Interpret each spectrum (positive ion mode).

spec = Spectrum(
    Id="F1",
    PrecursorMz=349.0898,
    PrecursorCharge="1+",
    peaks={82.1019: 16, 115.0002: 21, 170.7868: 17, 185.0420: (589, "C6H10NaO5+ (C9H8O3 lost)"), 187.0366: (128, "C9H8NaO3+ (C6H10O5 lost)"), 268.7974: 19, 349.0896: (999, "C15H18NaO8+ (precursor)")}
)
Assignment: Ion C15H18NaO8+, likely [M+Na]+ of C15H18O8; structure open. Retention time: 1.8 min.
Ranked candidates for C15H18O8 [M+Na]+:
O=C(O)C=Cc1ccc(OC2OC(CO)C(O)C(O)C2O)cc1, p=0.30
O=C(O)C=Cc1ccccc1OC1OC(CO)C(O)C(O)C1O, p=0.07
O=C(C=C(O)c1ccccc1)OC1OC(CO)C(O)C(O)C1O, p=0.06
O=C(C=Cc1ccccc1O)OC1OC(CO)C(O)C(O)C1O, p=0.04
none of these, p=0.53

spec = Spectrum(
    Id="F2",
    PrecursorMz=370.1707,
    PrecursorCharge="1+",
    peaks={85.0286: 18, 85.0648: (292, "C5H9O+"), 103.0752: 30, 113.0235: 22, 124.0871: 18, 128.8529: 19, 141.0183: (113, "C6H5O4+"), 141.0367: 17, 159.1015: (999, "C8H15O3+"), 177.1123: (381, "C8H17O4+ (C6H11NO6 lost)"), 205.2162: 17, 251.9772: 21, 336.1413: 20}
)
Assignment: Ion C14H28NO10+, likely [M+NH4]+ of C14H24O10; structure open. Retention time: 2.0 min.

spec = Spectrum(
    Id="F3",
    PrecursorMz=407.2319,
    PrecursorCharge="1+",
    peaks={86.0966: (445, "C5H12N+"), 87.9341: 46, 120.0809: (999, "C8H10N+"), 143.9410: 44, 150.0917: (82, "C9H12NO+"), 157.1338: (572, "C8H17N2O+"), 185.1281: (195, "C9H17N2O2+"), 216.1235: (59, "C10H18NO4+ (C10H13N3O lost)"), 223.1080: (582, "C11H15N2O3+ (C9H16N2O2 lost)"), 323.1964: (440, "C17H27N2O4+ (C3H4N2O lost)"), 371.2180: 94}
)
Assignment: Ion C20H31N4O5+, likely [M+H]+ of C20H30N4O5; structure open. Class: Polypeptides. Retention time: 2.3 min.
Ranked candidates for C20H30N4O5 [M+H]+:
CC(C)CC(NC(=O)C(C)N)C(=O)NC(Cc1ccccc1)C(=O)NCC(=O)O (in silico), p=0.12
none of these, p=0.88

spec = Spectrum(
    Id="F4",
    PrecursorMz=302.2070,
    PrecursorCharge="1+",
    peaks={86.0965: (600, "C5H12N+"), 132.1018: (153, "C6H14NO2+ (C8H14N2O2 lost)"), 143.1179: (999, "C7H15N2O+ (C7H13NO3 lost)"), 171.1128: (189, "C8H15N2O2+ (C6H13NO2 lost)"), 261.2307: 12}
)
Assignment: Ion C14H28N3O4+, likely [M+H]+ of C14H27N3O4; structure open. Retention time: 2.3 min.
Ranked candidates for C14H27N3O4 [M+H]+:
Gly-Ile-Ile, CCC(C)C(NC(=O)C(NC(=O)CN)C(C)CC)C(=O)O, p=0.17
Gly-Leu-Ile, CCC(C)C(NC(=O)C(CC(C)C)NC(=O)CN)C(=O)O, p=0.05
Gly-Ile-Leu, CCC(C)C(NC(=O)CN)C(=O)NC(CC(C)C)C(=O)O, p=0.04
none of these, p=0.74

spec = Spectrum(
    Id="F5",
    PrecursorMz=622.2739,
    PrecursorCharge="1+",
    peaks={110.0397: 14, 443.1925: 22, 456.8581: 18, 460.2199: (205, "C25H31N3NaO4+ (C6H10O5 lost)"), 493.8194: 16, 502.2312: 999, 502.3049: 33, 542.6151: 15, 586.2482: 21, 622.2740: (365, "C31H41N3NaO9+ (precursor)")}
)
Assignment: Ion C31H41N3NaO9+, likely [M+Na]+ of C31H41N3O9; structure open. Retention time: 2.4 min.

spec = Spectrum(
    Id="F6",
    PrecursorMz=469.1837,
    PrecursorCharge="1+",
    peaks={97.1294: 29, 133.0647: (321, "C9H9O+"), 319.1153: (133, "C15H20NaO6+ (C9H10O2 lost)"), 328.1842: 33, 449.4083: 28, 469.1830: (999, "C24H30NaO8+ (precursor)")}
)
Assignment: Composition C24H30NaO8+; not identified further. Retention time: 4.2 min.

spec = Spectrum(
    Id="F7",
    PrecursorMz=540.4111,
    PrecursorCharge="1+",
    peaks={81.0699: (52, "C6H9+"), 88.9892: 34, 97.0648: (59, "C6H9O+"), 99.0805: (309, "C6H11O+"), 101.0953: 35, 108.1046: 34, 115.0752: (313, "C6H11O2+"), 117.0910: (238, "C6H13O2+"), 157.1224: (999, "C9H17O2+"), 180.0209: 37, 201.8044: 36, 215.1635: (84, "C12H23O3+"), 242.9413: 33, 243.9405: 37, 287.2063: 37, 447.3461: 59}
)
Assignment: Ion C27H58NO9+, likely [M+NH4]+ of C27H54O9; structure open. Class: Organooxygen compounds. Retention time: 5.0 min.
Ranked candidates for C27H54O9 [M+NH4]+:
C=CCOCC(C)OCC(C)OCC(C)OCC(C)OCC(C)OCC(C)OCC(C)OCC(C)O (in silico), p=0.20
none of these, p=0.80

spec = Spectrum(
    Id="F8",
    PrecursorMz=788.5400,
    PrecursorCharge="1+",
    peaks={79.0545: (77, "C6H7+"), 81.0701: (278, "C6H9+"), 83.0857: (54, "C6H11+"), 86.0966: 45, 93.0699: (75, "C7H9+"), 95.0855: (203, "C7H11+"), 107.0855: (43, "C8H11+"), 109.1013: (113, "C8H13+"), 119.0854: 27, 121.1013: (64, "C9H13+"), 123.1167: (72, "C9H15+"), 125.0001: 25, 133.1013: (64, "C10H13+"), 135.1168: (59, "C10H15+"), 137.1324: (43, "C10H17+"), 161.1328: 26, 184.0733: (431, "C5H15NO4P+"), 185.0779: 22, 263.2371: (50, "C18H31O+"), 337.2729: (65, "C21H37O3+"), 447.3514: 24, 599.5036: (999, "C39H67O4+ (C3H12NO6P lost)")}
)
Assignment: Composition C42H79NO10P+; not identified further. Class: Glycerophospholipids. Retention time: 5.4 min.

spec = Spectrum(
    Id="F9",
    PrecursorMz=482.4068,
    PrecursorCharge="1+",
    peaks={85.1013: (181, "C6H13+"), 87.0440: 24, 89.0597: 999, 99.1167: 27, 111.1164: 23, 113.1322: 32, 117.0908: 21, 133.0859: 641, 149.0959: 22, 177.1122: 219, 191.1068: (47, "C12H15O2+"), 195.1232: (42, "C8H19O5+"), 208.1331: 27, 221.1383: 21, 236.1283: 186, 239.1493: 37, 254.1373: 41, 278.1385: 30, 283.1747: (368, "C12H27O7+ (C13H29N lost)"), 310.1999: 35, 447.3463: 38, 465.3784: (177, "C25H53O7+ (NH3 lost)")}
)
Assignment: Ion C25H56NO7+, likely [M+NH4]+ of C25H52O7; structure open. Class: Organooxygen compounds. Retention time: 5.5 min.
Ranked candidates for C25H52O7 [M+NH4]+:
CCCCCCCCCCCCCOCCOCCOCCOCCOCCOCCO, p=0.30
CC(C)CCCCCCCCCCOCCOCCOCCOCCOCCOCCO, p=0.12
none of these, p=0.58

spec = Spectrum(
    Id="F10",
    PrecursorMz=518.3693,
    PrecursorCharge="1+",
    peaks={123.0807: (65, "C8H11O+"), 141.0545: (81, "C7H9O3+"), 151.0756: (429, "C9H11O2+"), 157.8846: 36, 167.0700: (96, "C9H11O3+"), 169.0497: (473, "C8H9O4+"), 169.0864: (187, "C9H13O3+"), 179.0701: (81, "C10H11O3+"), 185.0809: (178, "C9H13O4+"), 195.0652: (477, "C10H11O4+"), 197.0806: (360, "C10H13O4+"), 209.0816: (41, "C11H13O4+"), 223.0594: (319, "C11H11O5+"), 241.0708: (999, "C11H13O6+"), 265.1444: (47, "C15H21O4+"), 297.1310: 396}
)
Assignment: Ion C27H52NO8+, likely [M+NH4]+ of C27H48O8; structure open. Retention time: 5.6 min.

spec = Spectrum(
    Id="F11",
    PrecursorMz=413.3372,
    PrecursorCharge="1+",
    peaks={95.0856: 31, 109.1012: (83, "C8H13+"), 119.0854: 30, 121.1012: (68, "C9H13+"), 136.1121: (425, "C9H14N+"), 137.0961: (63, "C9H13O+"), 150.0914: (144, "C9H12NO+"), 155.1066: (198, "C9H15O2+"), 164.1071: (231, "C10H14NO+"), 168.1020: (151, "C9H14NO2+"), 182.1176: (427, "C10H16NO2+"), 192.1017: (84, "C11H14NO2+"), 200.1280: (147, "C10H18NO3+"), 210.1125: (855, "C11H16NO3+"), 228.1231: (999, "C11H18NO4+ (C12H27N lost)"), 266.1750: 240, 284.1854: 27}
)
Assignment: Best ion formula, uncertain: C23H45N2O4+. Retention time: 5.7 min.

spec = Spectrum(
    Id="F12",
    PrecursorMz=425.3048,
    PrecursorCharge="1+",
    peaks={79.0544: (45, "C6H7+"), 81.0700: (793, "C6H9+"), 83.0856: (41, "C6H11+"), 93.0699: (57, "C7H9+"), 95.0854: (472, "C7H11+"), 97.1012: 36, 107.0859: (140, "C8H11+"), 109.1014: (268, "C8H13+"), 121.1011: (191, "C9H13+"), 123.1169: (106, "C9H15+"), 135.1169: (139, "C10H15+"), 137.1327: (114, "C10H17+"), 141.0549: (52, "C7H9O3+"), 149.1327: (241, "C11H17+"), 163.1485: (53, "C12H19+"), 167.0702: (999, "C9H11O3+"), 177.1628: 35, 191.0700: 35, 203.1796: (56, "C15H23+"), 205.0851: (63, "C12H13O3+"), 207.1013: (48, "C12H15O3+"), 259.2418: (46, "C19H31+ (C9H10O3 lost)")}
)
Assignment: Ion C28H41O3+, likely [M+H]+ of C28H40O3; structure open. Class: Prenol lipids. Retention time: 6.0 min.
Ranked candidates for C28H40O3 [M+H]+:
COC1=CC(=O)C(C)=C(CC=C(C)CCC=C(C)CCC=C(C)CCC=C(C)C)C1=O, p=0.45
COC1=CC(=O)C(CC=C(C)CCC=C(C)CCC=C(C)CCC=C(C)C)=C(C)C1=O (in silico), p=0.03
none of these, p=0.52

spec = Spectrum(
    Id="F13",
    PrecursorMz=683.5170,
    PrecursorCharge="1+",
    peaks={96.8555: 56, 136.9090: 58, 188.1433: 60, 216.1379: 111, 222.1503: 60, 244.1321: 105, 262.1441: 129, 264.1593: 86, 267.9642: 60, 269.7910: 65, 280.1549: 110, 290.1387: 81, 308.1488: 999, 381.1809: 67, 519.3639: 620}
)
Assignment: Unassigned. Retention time: 6.1 min.

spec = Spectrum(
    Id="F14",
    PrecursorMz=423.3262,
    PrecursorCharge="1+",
    peaks={81.0700: (655, "C6H9+"), 95.0853: (198, "C7H11+"), 107.0857: (109, "C8H11+"), 109.1013: (121, "C8H13+"), 123.1169: (77, "C9H15+"), 135.1169: (93, "C10H15+"), 149.1329: (97, "C11H17+"), 161.0964: (69, "C11H13O+"), 165.0909: (999, "C10H13O2+"), 205.1223: (255, "C13H17O2+")}
)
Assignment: Composition C29H43O2+; not identified further. Class: Prenol lipids. Retention time: 6.3 min.
Ranked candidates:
CC(C)=CCCC(C)=CC=CC(C)=CCCC1(C)CCc2c(C)c(O)c(C)c(C)c2O1 as [M+H]+, p=0.22
Vatiquinone, CC(C)=CCCC(C)=CCCC(C)=CCCC(C)(O)CCC1=C(C)C(=O)C(C)=C(C)C1=O as [M+H-H2O]+, p=0.21
none of these, p=0.57

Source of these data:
Acquired on: Q-Exactive
Study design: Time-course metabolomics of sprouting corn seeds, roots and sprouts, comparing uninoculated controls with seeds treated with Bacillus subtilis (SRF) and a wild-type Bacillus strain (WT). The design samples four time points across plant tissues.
Run details: run type: blank
Project: Corn Time Laps II
Accession: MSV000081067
